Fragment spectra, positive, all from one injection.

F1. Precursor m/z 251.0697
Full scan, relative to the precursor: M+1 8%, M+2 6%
Large (above 25% of base peak) | 84.0444 [C4H6NO+], 122.0272 [C3H8NO2S+], 130.0500 [C5H8NO3+]
Medium (5-25%) | 142.0323 [C6H8NOS+], 251.0698 [precursor], 98.9842, 234.0439 [C8H12NO5S+], 188.0379 [C7H10NO3S+], 76.0216 [C2H6NS+], 58.9950, 105.0005 [C3H5O2S+], 145.9666, 163.9772
Small (below 5%) | 56.0495, 119.0858, 56.9363, 94.0871, 76.0020
ID: [M+H]+ of gamma-Glutamylcysteine (C8H14N2O5S); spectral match. NC(CCC(=O)NC(CS)C(=O)O)C(=O)O. Retention time: 520 s. Collision energy 35.

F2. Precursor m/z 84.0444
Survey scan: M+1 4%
Large (above 25% of base peak) | 84.0442 [precursor], 56.0494 [C3H6N+]
ID: The ion is C4H6NO+. May be an in-source fragment. Estimated probability 0.95. Retention time: 523 s. Collision energy 35.

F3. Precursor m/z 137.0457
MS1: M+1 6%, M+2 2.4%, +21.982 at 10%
Large (above 25% of base peak) | 137.0459 [precursor]
Medium (5-25%) | 110.0349 [C4H4N3O+], 119.0353 [C5H3N4+], 94.0400 [C4H4N3+], 120.0387
Small (below 5%) | 55.0291 [C2H3N2+], 82.0400 [C3H4N3+], 92.0243 [C4H2N3+], 120.0325, 67.0290 [C3H3N2+], 94.0651, 93.0277, 112.0506, 95.0604, 95.0433, 109.0760, 81.0698, 95.0857
ID: The ion is C5H5N4O+. Estimated probability 1.00. Retention time: 524 s. Collision energy 35.

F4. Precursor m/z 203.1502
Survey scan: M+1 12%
Large (above 25% of base peak) | 203.1505 [precursor], 70.0650 [C4H8N+], 143.1626, 116.0706 [C5H10NO2+], 185.0743, 158.1289 [C7H16N3O+], 88.0869 [C3H10N3+], 71.0603 [C3H7N2+], 120.9649, 142.1591
Medium (5-25%) | 100.1121 [C6H14N+], 101.1154, 179.9783, 179.9911, 158.0926 [C6H12N3O2+], 156.9749, 161.9677, 156.9625
ID: Ion C8H19N4O2+, likely [M+H]+ of C8H18N4O2; structure open. Estimated probability 0.96. Retention time: 524 s. Collision energy 35.
Possible structures for C8H18N4O2 [M+H]+ (probability): Symmetric dimethylarginine, CN=C(NC)NCCCC(N)C(=O)O, p=0.15; C[N+](C)=C(N)NCCCC(N)C(=O)[O-], p=0.07; not listed, p=0.78

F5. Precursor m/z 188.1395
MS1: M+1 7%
Large (above 25% of base peak) | 84.0807 [C5H10N+], 143.1180 [C7H15N2O+], 130.0862 [C6H12NO2+], 188.1396 [precursor]
Medium (5-25%) | 59.0603 [C2H7N2+], 85.0649 [C5H9O+], 67.0542 [C5H7+]
Small (below 5%) | 100.0756, 86.0964 [C5H12N+], 153.1026, 110.0600, 129.1024, 69.0699 [C5H9+], 124.0757, 152.0710, 82.0650, 51.9180
ID: NIL, C8H17N3O2, [M+H]+, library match (level 2). SMILES CC(N)=NCCCCC(N)C(=O)O Stereochemistry is not determined. Retention time: 533 s. Collision energy 35.

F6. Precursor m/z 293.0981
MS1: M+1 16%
Large (above 25% of base peak) | 160.0606 [C6H10NO4+], 132.0656 [C5H10NO3+]
Medium (5-25%) | 86.0600 [C4H8NO+], 114.0550 [C5H8NO2+], 293.0995 [precursor], 74.0599 [C3H8NO+], 102.0550 [C4H8NO2+], 247.0932 [C9H15N2O6+]
Small (below 5%) | 88.0392 [C3H6NO2+], 60.0444 [C2H6NO+]
ID: Putatively EDTA (C10H16N2O8, [M+H]+): O=C(O)CN(CCN(CC(=O)O)CC(=O)O)CC(=O)O. Retention time: 535 s. Collision energy 35.

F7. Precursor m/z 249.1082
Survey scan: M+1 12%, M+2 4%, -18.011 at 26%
Large (above 25% of base peak) | 120.0656 [C4H10NO3+], 84.0443 [C4H6NO+], 74.0600 [C3H8NO+], 102.0550 [C4H8NO2+], 56.0494 [C3H6N+]
Medium (5-25%) | 140.0706 [C7H10NO2+], 130.0497 [C5H8NO3+], 249.1086 [precursor], 231.0984 [C9H15N2O5+], 186.0764 [C8H12NO4+], 232.0816 [C9H14NO6+]
Small (below 5%) | 109.0356, 85.0288 [C4H5O2+], 71.0401
ID: Ion C9H17N2O6+, likely [M+H]+ of C9H16N2O6; structure open. Estimated probability 1.00. Retention time: 537 s. Collision energy 35.
Possible structures for C9H16N2O6 [M+H]+ (probability): gamma-glutamylthreonine, CC(O)C(NC(=O)CCC(N)C(=O)O)C(=O)O, p=0.61; not listed, p=0.39

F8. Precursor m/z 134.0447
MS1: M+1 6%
Large (above 25% of base peak) | 74.0236 [C2H4NO2+], 88.0393 [C3H6NO2+]
Medium (5-25%) | 116.0343 [C4H6NO3+], 134.0448 [precursor]
ID: Best structure, with high confidence: Aspartic acid, NC(CC(=O)O)C(=O)O (C4H7NO4, [M+H]+). Estimated probability 0.97. Retention time: 538 s. Collision energy 35.
Possible structures for C4H7NO4 [M+H]+ (probability): Aspartic acid, NC(CC(=O)O)C(=O)O, p=0.97; not listed, p=0.03

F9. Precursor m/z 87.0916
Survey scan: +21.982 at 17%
Large (above 25% of base peak) | 87.0916 [precursor]
Medium (5-25%) | 70.0650 [C4H8N+], 59.0604 [C2H7N2+]
Small (below 5%) | 56.0494 [C3H6N+], 84.0138, 54.9472
ID: The ion is C4H11N2+. Estimated probability 1.00. Retention time: 540 s. Collision energy 35.

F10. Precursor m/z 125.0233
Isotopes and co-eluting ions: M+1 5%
Large (above 25% of base peak) | 97.0284 [C5H5O2+], 125.0234 [precursor]
Medium (5-25%) | 69.0334 [C4H5O+], 68.9971 [C3HO2+], 98.9842, 55.0178 [C3H3O+], 79.0178 [C5H3O+]
Small (below 5%) | 51.0229 [C4H3+], 83.0127, 110.0839, 107.0128, 53.0385, 109.0760
ID: The ion is C6H5O3+. May be an in-source fragment. Estimated probability 1.00. Retention time: 542 s. Collision energy 35.

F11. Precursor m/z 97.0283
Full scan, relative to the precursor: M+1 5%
Large (above 25% of base peak) | 97.0284 [precursor], 69.0335 [C4H5O+]
Medium (5-25%) | 71.0127 [C3H3O2+], 70.0650
Small (below 5%) | 56.0495, 51.0230 [C4H3+], 55.0179 [C3H3O+], 80.0131, 68.9971, 82.0526, 79.0180, 69.0698
ID: Precursor ion composition C5H5O2+; no structure assigned. Co-elutes with F10, which gives this ion as a fragment: possibly formed in the source. Retention time: 543 s. Collision energy 35.

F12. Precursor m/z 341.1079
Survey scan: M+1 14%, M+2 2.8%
Large (above 25% of base peak) | 133.0495 [C5H9O4+], 85.0284 [C4H5O2+], 61.0283 [C2H5O2+], 91.0388 [C3H7O3+], 115.0390 [C5H7O3+], 97.0282 [C5H5O2+], 73.0285 [C3H5O2+], 127.0389 [C6H7O3+], 163.0599 [C6H11O5+]
Medium (5-25%) | 145.0498 [C6H9O4+], 237.9081, 71.0126 [C3H3O2+]
ID: The ion is C12H21O11+. Estimated probability 1.00. Retention time: 543 s. Collision energy 35.
Possible structures for C12H22O12 [M+H-H2O]+ (probability): Lactobionic acid, O=C(O)C(O)C(O)C(OC1OC(CO)C(O)C(O)C1O)C(O)CO, p=0.26; melibionic acid, O=C(O)C(O)C(O)C(O)C(O)COC1OC(CO)C(O)C(O)C1O, p=0.05; not listed, p=0.69

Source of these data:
Species: Homo sapiens
MS platform: Thermo Orbitrap Fusion Lumos Tribrid
Clinical group: leukemia
Method: HILIC positive mode
Material: pre-infusion CD19 CAR-T cells
Run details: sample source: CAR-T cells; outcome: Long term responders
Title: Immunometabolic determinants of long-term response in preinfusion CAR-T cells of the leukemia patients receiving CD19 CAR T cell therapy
